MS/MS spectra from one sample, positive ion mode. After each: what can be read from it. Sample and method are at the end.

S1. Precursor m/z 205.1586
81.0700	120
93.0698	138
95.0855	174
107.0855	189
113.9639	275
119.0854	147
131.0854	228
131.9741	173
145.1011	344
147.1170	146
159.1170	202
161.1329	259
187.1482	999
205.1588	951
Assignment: The ion is C14H21O+. Confidence 1.00. Retention 5.1 min.
Fragment ions: 205.1588 precursor; 187.1482 C14H19+ loss of H2O; 161.1329 C12H17+ loss of C2H4O; 159.1170 C12H15+ loss of C2H6O; 147.1170 C11H15+ loss of C3H6O; 145.1011 C11H13+ loss of C3H8O; 131.0854 C10H11+ loss of C4H10O; 119.0854 C9H11+ loss of C5H10O; 107.0855 C8H11+ loss of C6H10O; 95.0855 C7H11+; 93.0698 C7H9+; 81.0700 C6H9+

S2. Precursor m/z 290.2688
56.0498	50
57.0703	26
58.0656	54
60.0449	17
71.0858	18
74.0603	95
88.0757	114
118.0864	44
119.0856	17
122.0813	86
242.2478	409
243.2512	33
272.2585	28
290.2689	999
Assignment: The ion is C16H36NO3+. Likely class: Organonitrogen compounds. Confidence 0.99. Retention 5.1 min.
Fragment ions: 290.2689 precursor; 272.2585 C16H34NO2+ loss of H2O; 242.2478 C15H32NO+ loss of CH4O2; 122.0813 C4H12NO3+; 119.0856 C9H11+; 118.0864 C5H12NO2+; 88.0757 C4H10NO+; 74.0603 C3H8NO+; 71.0858 C5H11+; 60.0449 C2H6NO+; 58.0656 C3H8N+; 57.0703 C4H9+; 56.0498 C3H6N+

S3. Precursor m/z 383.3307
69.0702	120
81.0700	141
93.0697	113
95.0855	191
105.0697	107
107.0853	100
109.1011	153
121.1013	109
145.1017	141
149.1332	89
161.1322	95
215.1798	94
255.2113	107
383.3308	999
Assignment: The ion is C27H43O+. Confidence 0.99. Retention 5.2 min.
Fragment ions: 383.3308 precursor; 255.2113 C19H27+; 215.1798 C16H23+; 161.1322 C12H17+; 149.1332 C11H17+; 145.1017 C11H13+; 121.1013 C9H13+; 109.1011 C8H13+; 107.0853 C8H11+; 105.0697 C8H9+; 95.0855 C7H11+; 93.0697 C7H9+; 81.0700 C6H9+; 69.0702 C5H9+

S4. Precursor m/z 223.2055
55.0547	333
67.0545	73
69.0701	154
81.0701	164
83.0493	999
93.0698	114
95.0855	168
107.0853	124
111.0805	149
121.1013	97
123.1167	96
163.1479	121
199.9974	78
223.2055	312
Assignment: The ion is C15H27O+. Confidence 1.00. Retention 5.2 min.
Fragment ions: 223.2055 precursor; 163.1479 C12H19+ loss of C3H8O; 123.1167 C9H15+; 121.1013 C9H13+; 111.0805 C7H11O+; 107.0853 C8H11+; 95.0855 C7H11+; 93.0698 C7H9+; 83.0493 C5H7O+; 81.0701 C6H9+; 69.0701 C5H9+; 67.0545 C5H7+; 55.0547 C4H7+

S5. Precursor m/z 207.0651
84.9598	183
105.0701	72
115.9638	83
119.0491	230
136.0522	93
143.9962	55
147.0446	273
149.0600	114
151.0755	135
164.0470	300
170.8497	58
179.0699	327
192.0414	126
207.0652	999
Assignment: The ion is C11H11O4+. Confidence 1.00. Retention 5.3 min.
Fragment ions: 207.0652 precursor; 192.0414 C10H8O4+•; 179.0699 C10H11O3+ loss of CO; 164.0470 C9H8O3+•; 151.0755 C9H11O2+ loss of C2O2; 149.0600 C9H9O2+ loss of C2H2O2; 147.0446 C9H7O2+ loss of C2H4O2; 136.0522 C8H8O2+•; 119.0491 C8H7O+ loss of C3H4O3; 105.0701 C8H9+

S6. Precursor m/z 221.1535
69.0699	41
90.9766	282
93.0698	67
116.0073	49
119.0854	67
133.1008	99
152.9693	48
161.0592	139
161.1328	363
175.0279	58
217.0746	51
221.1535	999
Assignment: The ion is C14H21O2+. Confidence 0.99. Retention 5.4 min.
Fragment ions: 221.1535 precursor; 161.1328 C12H17+ loss of C2H4O2; 133.1008 C10H13+ loss of C4H8O2; 119.0854 C9H11+; 93.0698 C7H9+; 69.0699 C5H9+

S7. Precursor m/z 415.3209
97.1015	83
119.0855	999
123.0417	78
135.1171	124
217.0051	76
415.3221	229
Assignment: The ion is C27H43O3+. Confidence 0.94. Retention 5.7 min.
Fragment ions: 415.3221 precursor; 135.1171 C10H15+; 119.0855 C9H11+; 97.1015 C7H13+
Candidates for C27H42O3 [M+H]+, with the chance of each: Variecoacetal A, C=C(C)C1CCC2(C)CCC3(C)CC4C(C)CC5(OC)OC(OC)C(=CCC3C12)C45: 14%; CC(C)=CCCC(C)C1CCC2C1(C)CCCC21OC1C1OC12CCCCC21CO1: 5%; CC(CCC(O)(CO)C(C)C)C1CCC2C3CCC4(C=CC(=O)C=C4)C3CCC12C: 5%; CCCCCCCC(C)(C)c1cc(O)c2c(c1)OC1(OCC)CCC(=C(C)C)C2C1: 4%; something else: 72%

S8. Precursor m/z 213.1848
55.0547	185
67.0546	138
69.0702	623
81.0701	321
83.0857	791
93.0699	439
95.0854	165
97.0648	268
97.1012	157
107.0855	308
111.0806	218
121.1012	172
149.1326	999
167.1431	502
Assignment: The ion is C13H25O2+. Confidence 1.00. Retention 5.7 min.
Fragment ions: 167.1431 C11H19O+ loss of C2H6O; 149.1326 C11H17+ loss of C2H8O2; 111.0806 C7H11O+; 107.0855 C8H11+; 97.1012 C7H13+; 97.0648 C6H9O+; 95.0854 C7H11+; 93.0699 C7H9+; 83.0857 C6H11+; 81.0701 C6H9+; 69.0702 C5H9+; 67.0546 C5H7+; 55.0547 C4H7+

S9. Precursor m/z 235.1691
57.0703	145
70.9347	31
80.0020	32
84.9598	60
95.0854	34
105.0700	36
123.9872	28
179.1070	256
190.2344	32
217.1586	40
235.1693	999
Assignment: The ion is C15H23O2+. Confidence 1.00. Retention 6.2 min.
Fragment ions: 235.1693 precursor; 217.1586 C15H21O+ loss of H2O; 179.1070 C11H15O2+ loss of C4H8; 105.0700 C8H9+; 95.0854 C7H11+; 57.0703 C4H9+

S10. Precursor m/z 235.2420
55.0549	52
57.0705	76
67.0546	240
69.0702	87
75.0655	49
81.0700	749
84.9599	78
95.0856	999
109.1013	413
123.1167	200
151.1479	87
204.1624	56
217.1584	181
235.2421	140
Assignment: The ion is C17H31+. Confidence 1.00. Retention 6.3 min.
Fragment ions: 235.2421 precursor; 151.1479 C11H19+ loss of C6H12; 123.1167 C9H15+; 109.1013 C8H13+; 95.0856 C7H11+; 81.0700 C6H9+; 69.0702 C5H9+; 67.0546 C5H7+; 57.0705 C4H9+; 55.0549 C4H7+
Candidates, with the chance of each: heptadeca-8,10-dien-7-ol, CCCCCCC=CC=CC(O)CCCCCC as [M+H-H2O]+: 7%; heptadeca-9,11-dien-8-ol, CCCCCC=CC=CC(O)CCCCCCC as [M+H-H2O]+: 7%; heptadeca-7,9-dien-6-ol, CCCCCCCC=CC=CC(O)CCCCC as [M+H-H2O]+: 7%; 3Z,6Z,9Z-Heptadecatriene, CCC=CCC=CCC=CCCCCCCC as [M+H]+: 7%; something else: 72%

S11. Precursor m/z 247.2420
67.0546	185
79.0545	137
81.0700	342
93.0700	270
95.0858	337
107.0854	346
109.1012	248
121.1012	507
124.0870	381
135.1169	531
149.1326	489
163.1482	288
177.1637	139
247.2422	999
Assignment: The ion is C18H31+. Confidence 1.00. Retention 6.8 min.
Fragment ions: 247.2422 precursor; 177.1637 C13H21+ loss of C5H10; 163.1482 C12H19+ loss of C6H12; 149.1326 C11H17+ loss of C7H14; 135.1169 C10H15+; 121.1012 C9H13+; 109.1012 C8H13+; 107.0854 C8H11+; 95.0858 C7H11+; 93.0700 C7H9+; 81.0700 C6H9+; 79.0545 C6H7+; 67.0546 C5H7+

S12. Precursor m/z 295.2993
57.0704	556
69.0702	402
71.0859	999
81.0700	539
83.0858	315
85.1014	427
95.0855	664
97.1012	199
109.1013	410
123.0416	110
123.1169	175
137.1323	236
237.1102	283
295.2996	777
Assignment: The ion is C20H39O+. Confidence 1.00. Retention 7.1 min.
Fragment ions: 295.2996 precursor; 137.1323 C10H17+; 123.1169 C9H15+; 109.1013 C8H13+; 97.1012 C7H13+; 95.0855 C7H11+; 85.1014 C6H13+; 83.0858 C6H11+; 81.0700 C6H9+; 71.0859 C5H11+; 69.0702 C5H9+; 57.0704 C4H9+

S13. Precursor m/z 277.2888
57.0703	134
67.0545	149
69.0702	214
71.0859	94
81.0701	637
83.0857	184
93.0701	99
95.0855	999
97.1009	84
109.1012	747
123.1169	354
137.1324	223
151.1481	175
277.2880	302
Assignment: The ion is C20H37+. Confidence 1.00. Retention 7.1 min.
Fragment ions: 277.2880 precursor; 151.1481 C11H19+; 137.1324 C10H17+; 123.1169 C9H15+; 109.1012 C8H13+; 97.1009 C7H13+; 95.0855 C7H11+; 93.0701 C7H9+; 83.0857 C6H11+; 81.0701 C6H9+; 71.0859 C5H11+; 69.0702 C5H9+; 67.0545 C5H7+; 57.0703 C4H9+
Candidates for C20H38O [M+H-H2O]+, with the chance of each: 3,11,15-trimethyl-7-methylidenehexadec-2-en-1-ol, C=C(CCCC(C)=CCO)CCCC(C)CCCC(C)C: 7%; 3,7,11,15-tetramethylhexadec-1-yn-3-ol, C#CC(C)(O)CCCC(C)CCCC(C)CCCC(C)C: 4%; 2,6,11,15-tetramethylhexadeca-2,6-dien-8-ol, CC(C)=CCCC(C)=CC(O)CCC(C)CCCC(C)C: 4%; something else: 85%

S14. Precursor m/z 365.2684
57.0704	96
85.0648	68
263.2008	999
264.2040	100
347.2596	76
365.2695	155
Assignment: The ion is C22H37O4+. Confidence 0.95. Retention 7.5 min.
Fragment ions: 365.2695 precursor; 263.2008 C17H27O2+; 85.0648 C5H9O+; 57.0704 C4H9+

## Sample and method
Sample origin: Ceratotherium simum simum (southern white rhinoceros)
MS platform: Q Exactive
Material: feces
Setting: zoo
Sex: female
Health: healthy
Extract: methanol-water (1:1)
Latitude and longitude as deposited: 32.88 N, 117.23 W
Method: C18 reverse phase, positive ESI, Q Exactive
Project: SD Zoo - Rhino fecal samples 2019
Keywords: Rhino, fecal
